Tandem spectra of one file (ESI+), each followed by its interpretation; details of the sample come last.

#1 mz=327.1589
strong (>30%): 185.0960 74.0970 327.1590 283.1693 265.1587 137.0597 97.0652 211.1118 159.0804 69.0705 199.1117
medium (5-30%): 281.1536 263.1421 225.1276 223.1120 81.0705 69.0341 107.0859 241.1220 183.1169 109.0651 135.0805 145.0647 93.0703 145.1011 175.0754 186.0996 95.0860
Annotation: Ion formula C20H23O4+; adduct and structure open. Estimated probability 0.99. Retention time: 258 s.
Peak assignments: 327.1590 = C20H23O4+ precursor | 283.1693 = C19H23O2+ (CO2 lost) | 281.1536 = C19H21O2+ (CH2O2 lost) | 265.1587 = C19H21O+ (CH2O3 lost) | 241.1220 = C16H17O2+ (C4H6O2 lost) | 225.1276 = C16H17O+ (C4H6O3 lost) | 223.1120 = C16H15O+ (C4H8O3 lost) | 211.1118 = C15H15O+ (C5H8O3 lost) | 199.1117 = C14H15O+ (C6H8O3 lost) | 185.0960 = C13H13O+ (C7H10O3 lost) | 183.1169 = C14H15+ (C6H8O4 lost) | 175.0754 = C11H11O2+ (C9H12O2 lost) | 159.0804 = C11H11O+ (C9H12O3 lost) | 145.0647 = C10H9O+ (C10H14O3 lost) | 137.0597 = C8H9O2+ (C12H14O2 lost) | 109.0651 = C7H9O+ | 107.0859 = C8H11+ | 97.0652 = C6H9O+ | 95.0860 = C7H11+ | 93.0703 = C7H9+ | 81.0705 = C6H9+ | 69.0705 = C5H9+ | 69.0341 = C4H5O+

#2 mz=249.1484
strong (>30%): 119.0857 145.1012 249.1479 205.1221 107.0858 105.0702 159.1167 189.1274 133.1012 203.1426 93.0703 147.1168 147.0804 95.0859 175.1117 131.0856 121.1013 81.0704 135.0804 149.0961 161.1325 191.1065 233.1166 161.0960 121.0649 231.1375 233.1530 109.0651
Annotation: Ion formula C15H21O3+; adduct and structure open. Estimated probability 1.00. Retention time: 259 s.
Peak assignments: 249.1479 = C15H21O3+ precursor | 231.1375 = C15H19O2+ (H2O lost) | 205.1221 = C13H17O2+ (C2H4O lost) | 203.1426 = C14H19O+ (CH2O2 lost) | 191.1065 = C12H15O2+ (C3H6O lost) | 189.1274 = C13H17O+ (C2H4O2 lost) | 175.1117 = C12H15O+ (C3H6O2 lost) | 161.1325 = C12H17+ (C3H4O3 lost) | 161.0960 = C11H13O+ (C4H8O2 lost) | 147.1168 = C11H15+ (C4H6O3 lost) | 121.0649 = C8H9O+ (C7H12O2 lost) | 119.0857 = C9H11+ (C6H10O3 lost) | 109.0651 = C7H9O+ (C8H12O2 lost) | 107.0858 = C8H11+ (C7H10O3 lost) | 105.0702 = C8H9+ (C7H12O3 lost) | 95.0859 = C7H11+ (C8H10O3 lost) | 93.0703 = C7H9+ (C8H12O3 lost) | 81.0704 = C6H9+ (C9H12O3 lost)

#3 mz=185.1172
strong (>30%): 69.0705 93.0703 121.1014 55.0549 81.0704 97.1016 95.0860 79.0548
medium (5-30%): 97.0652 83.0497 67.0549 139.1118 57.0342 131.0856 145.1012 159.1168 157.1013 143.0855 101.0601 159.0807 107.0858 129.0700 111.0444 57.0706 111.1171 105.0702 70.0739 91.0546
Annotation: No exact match. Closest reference: 10-Methoxy-10-oxodecanoic acid, COC(=O)CCCCCCCCC(=O)O ([M+H-H2O]+ 199.1329), shifted by -14.0157 (-CH2). (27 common, 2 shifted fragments) That gives C10H17O3+. The formula is firmer than the structure. Retention time: 260 s.
Peak assignments: 139.1118 = C9H15O+ (CH2O2 lost) | 111.1171 = C8H15+ (C2H2O3 lost) | 111.0444 = C6H7O2+ (C4H10O lost) | 107.0858 = C8H11+ (C2H6O3 lost) | 105.0702 = C8H9+ (C2H8O3 lost) | 97.1016 = C7H13+ (C3H4O3 lost) | 97.0652 = C6H9O+ (C4H8O2 lost) | 95.0860 = C7H11+ (C3H6O3 lost) | 93.0703 = C7H9+ (C3H8O3 lost) | 91.0546 = C7H7+ (C3H10O3 lost) | 83.0497 = C5H7O+ (C5H10O2 lost) | 81.0704 = C6H9+ (C4H8O3 lost) | 79.0548 = C6H7+ (C4H10O3 lost) | 69.0705 = C5H9+ (C5H8O3 lost) | 67.0549 = C5H7+ (C5H10O3 lost) | 57.0706 = C4H9+ (C6H8O3 lost) | 57.0342 = C3H5O+ (C7H12O2 lost) | 55.0549 = C4H7+ (C6H10O3 lost)

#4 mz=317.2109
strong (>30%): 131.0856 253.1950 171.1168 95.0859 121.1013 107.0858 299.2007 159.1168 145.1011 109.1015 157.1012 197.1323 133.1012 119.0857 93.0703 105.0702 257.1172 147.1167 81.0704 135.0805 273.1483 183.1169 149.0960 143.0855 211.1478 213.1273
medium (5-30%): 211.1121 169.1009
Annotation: Ion C20H29O3+, likely [M+H]+ of C20H28O3; structure open. Estimated probability 0.83. Retention time: 260 s.
Structure candidates for C20H28O3 [M+H]+, most likely first: 12-hydroxy-kaura-9(11),16-dien-18-oic acid, C=C1CC23CCC4C(C)(C(=O)O)CCCC4(C)C2=CC(O)C1C3 0.08 | C=C1CC23CC1CC=C2C1(C)CCCC(C)(C(=O)O)C1CC3O 0.05 | hydroxyretinoate, CC(C=CC1=C(C)C(O)CCC1(C)C)=CC=CC(C)=CC(=O)O 0.05 | C=C1C(=O)C23CCC4C(C)(C(=O)O)CCCC4(C)C2CCC1C3 0.04 | not listed 0.78
Peak assignments: 299.2007 = C20H27O2+ (H2O lost) | 273.1483 = C17H21O3+ (C3H8 lost) | 253.1950 = C19H25+ (CH2O2 + H2O lost) | 213.1273 = C15H17O+ (C5H12O2 lost) | 211.1478 = C16H19+ (C4H10O3 lost) | 197.1323 = C15H17+ (C5H12O3 lost) | 183.1169 = C14H15+ (C6H14O3 lost) | 171.1168 = C13H15+ (C7H14O3 lost) | 169.1009 = C13H13+ (C7H16O3 lost) | 157.1012 = C12H13+ (C8H16O3 lost) | 147.1167 = C11H15+ (C9H14O3 lost) | 143.0855 = C11H11+ (C9H18O3 lost) | 119.0857 = C9H11+ (C11H18O3 lost) | 109.1015 = C8H13+ | 107.0858 = C8H11+ | 105.0702 = C8H9+ | 95.0859 = C7H11+ | 93.0703 = C7H9+ | 81.0704 = C6H9+

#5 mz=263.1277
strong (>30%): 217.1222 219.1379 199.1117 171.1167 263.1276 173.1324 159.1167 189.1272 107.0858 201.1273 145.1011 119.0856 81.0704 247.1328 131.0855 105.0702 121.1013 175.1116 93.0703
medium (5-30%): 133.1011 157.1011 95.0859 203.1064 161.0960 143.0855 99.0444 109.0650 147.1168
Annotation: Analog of 7alpha-Hydroxydehydrocostus lactone (C=C1CCC2(O)C(=C)C(=O)OC2C2C(=C)CCC12); mass difference +15.9949, +O. 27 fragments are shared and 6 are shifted. Ion C15H19O4+, neutral C15H18O4. The formula is firmer than the structure. Retention time: 260 s.
Peak assignments: 263.1276 = C15H19O4+ precursor | 219.1379 = C14H19O2+ (CO2 lost) | 217.1222 = C14H17O2+ (CH2O2 lost) | 203.1064 = C13H15O2+ (C2H4O2 lost) | 201.1273 = C14H17O+ (CH2O3 lost) | 199.1117 = C14H15O+ (CH2O2 + H2O lost) | 189.1272 = C13H17O+ (C2H2O3 lost) | 175.1116 = C12H15O+ (C3H4O3 lost) | 173.1324 = C13H17+ (C2H2O4 lost) | 161.0960 = C11H13O+ (C4H6O3 lost) | 157.1011 = C12H13+ (C3H6O4 lost) | 147.1168 = C11H15+ (C4H4O4 lost) | 143.0855 = C11H11+ (C4H8O4 lost) | 119.0856 = C9H11+ (C6H8O4 lost) | 109.0650 = C7H9O+ (C8H10O3 lost) | 107.0858 = C8H11+ (C7H8O4 lost) | 105.0702 = C8H9+ (C7H10O4 lost) | 95.0859 = C7H11+ (C8H8O4 lost) | 93.0703 = C7H9+ (C8H10O4 lost) | 81.0704 = C6H9+ (C9H10O4 lost)

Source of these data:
Source given for the study: environmental samples
Acquired on: Q Exactive HF
Preparation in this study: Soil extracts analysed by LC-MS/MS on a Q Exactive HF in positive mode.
Setting: forest
Material: forest soil
Method: positive mode LC-MS/MS, Q Exactive HF
Study: Tuebingen Forest Soil Meta-Metabolome
Keywords: Soil, Meta-Metabolome
